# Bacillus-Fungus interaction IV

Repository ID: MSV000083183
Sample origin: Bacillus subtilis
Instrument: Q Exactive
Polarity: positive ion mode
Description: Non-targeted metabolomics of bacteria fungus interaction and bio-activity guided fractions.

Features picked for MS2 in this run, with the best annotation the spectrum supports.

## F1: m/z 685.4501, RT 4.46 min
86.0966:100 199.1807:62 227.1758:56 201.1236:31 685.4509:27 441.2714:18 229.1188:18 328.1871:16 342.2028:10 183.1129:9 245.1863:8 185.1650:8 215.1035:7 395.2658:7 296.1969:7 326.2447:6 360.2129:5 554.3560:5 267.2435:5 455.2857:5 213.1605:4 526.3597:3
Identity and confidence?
C33H61N6O9+; most likely C33H60N6O9 as [M+H]+. No structure assigned. Estimated probability 1.00.
Peak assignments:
86.0966 = C5H12N+
183.1129 = C9H15N2O2+
185.1650 = C10H21N2O+
199.1807 = C11H23N2O+
201.1236 = C9H17N2O3+
227.1758 = C12H23N2O2+
245.1863 = C12H25N2O3+
267.2435 = C16H31N2O+
296.1969 = C15H26N3O3+
326.2447 = C17H32N3O3+
328.1871 = C15H26N3O5+
342.2028 = C16H28N3O5+
360.2129 = C16H30N3O6+
441.2714 = C21H37N4O6+
455.2857 = C22H39N4O6+
554.3560 = C27H48N5O7+
685.4509 = C33H61N6O9+ precursor

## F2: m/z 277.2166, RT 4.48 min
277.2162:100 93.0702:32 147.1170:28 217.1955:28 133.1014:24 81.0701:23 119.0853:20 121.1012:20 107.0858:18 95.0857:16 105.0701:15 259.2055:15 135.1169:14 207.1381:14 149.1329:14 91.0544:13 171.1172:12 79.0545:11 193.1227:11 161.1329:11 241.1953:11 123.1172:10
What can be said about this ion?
Composition C18H29O2+; not identified further. Estimated probability 1.00.
Peak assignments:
79.0545 = C6H7+
81.0701 = C6H9+
91.0544 = C7H7+
93.0702 = C7H9+
95.0857 = C7H11+
105.0701 = C8H9+
107.0858 = C8H11+
119.0853 = C9H11+
121.1012 = C9H13+
123.1172 = C9H15+
133.1014 = C10H13+
135.1169 = C10H15+
147.1170 = C11H15+
149.1329 = C11H17+
161.1329 = C12H17+
193.1227 = C12H17O2+ loss of C6H12
207.1381 = C13H19O2+ loss of C5H10
217.1955 = C16H25+ loss of C2H4O2
241.1953 = C18H25+ loss of 2 H2O
259.2055 = C18H27O+ loss of H2O
277.2162 = C18H29O2+ precursor

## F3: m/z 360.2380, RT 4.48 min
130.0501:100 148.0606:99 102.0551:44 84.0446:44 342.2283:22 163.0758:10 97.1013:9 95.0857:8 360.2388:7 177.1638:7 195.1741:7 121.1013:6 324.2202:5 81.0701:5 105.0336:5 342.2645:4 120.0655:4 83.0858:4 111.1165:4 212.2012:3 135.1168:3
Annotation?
C18H34NO6+; most likely C18H33NO6 as [M+H]+. No structure assigned. Class: Carboxylic acids and derivatives. Estimated probability 0.99.
Peak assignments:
81.0701 = C6H9+
84.0446 = C4H6NO+
95.0857 = C7H11+
97.1013 = C7H13+
102.0551 = C4H8NO2+
105.0336 = C7H5O+
121.1013 = C9H13+
130.0501 = C5H8NO3+
148.0606 = C5H10NO4+
163.0758 = C10H11O2+
177.1638 = C13H21+
195.1741 = C13H23O+
342.2283 = C18H32NO5+ loss of H2O
360.2388 = C18H34NO6+ precursor
Chance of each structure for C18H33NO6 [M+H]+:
3-hydroxytridecanoyl glutamic acid, CCCCCCCCCCC(O)CC(=O)NC(CCC(=O)O)C(=O)O (in silico), p=12%
something else, p=88%

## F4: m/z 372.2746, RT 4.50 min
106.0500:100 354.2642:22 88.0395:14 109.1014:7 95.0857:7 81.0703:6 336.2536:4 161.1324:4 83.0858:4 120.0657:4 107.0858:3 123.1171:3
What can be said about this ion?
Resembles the [M+H]+ spectrum of FA 15:1 amide of serine (m/z 328.2482); the precursor differs by +C2H4O. 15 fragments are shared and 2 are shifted. That gives C20H37NO5 ([M+H]+). The scaffold is a hypothesis.
Peak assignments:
81.0703 = C6H9+
83.0858 = C6H11+
88.0395 = C3H6NO2+
95.0857 = C7H11+
106.0500 = C3H8NO3+
107.0858 = C8H11+
109.1014 = C8H13+
123.1171 = C9H15+
354.2642 = C20H36NO4+ loss of H2O

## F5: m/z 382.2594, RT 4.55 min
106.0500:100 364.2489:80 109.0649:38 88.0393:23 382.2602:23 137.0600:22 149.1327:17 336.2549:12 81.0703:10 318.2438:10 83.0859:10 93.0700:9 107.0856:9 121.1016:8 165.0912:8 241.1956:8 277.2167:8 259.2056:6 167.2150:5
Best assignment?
C21H36NO5+; most likely C21H35NO5 as [M+H]+. No structure assigned. Class: Carboxylic acids and derivatives. Estimated probability 0.75.
Peak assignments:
81.0703 = C6H9+
83.0859 = C6H11+
88.0393 = C3H6NO2+
93.0700 = C7H9+
106.0500 = C3H8NO3+
107.0856 = C8H11+
109.0649 = C7H9O+
121.1016 = C9H13+
137.0600 = C8H9O2+
149.1327 = C11H17+
165.0912 = C10H13O2+
241.1956 = C18H25+
259.2056 = C18H27O+
277.2167 = C18H29O2+
318.2438 = C20H32NO2+ loss of CH2O2 + H2O
336.2549 = C20H34NO3+ loss of CH2O2
364.2489 = C21H34NO4+ loss of H2O
382.2602 = C21H36NO5+ precursor
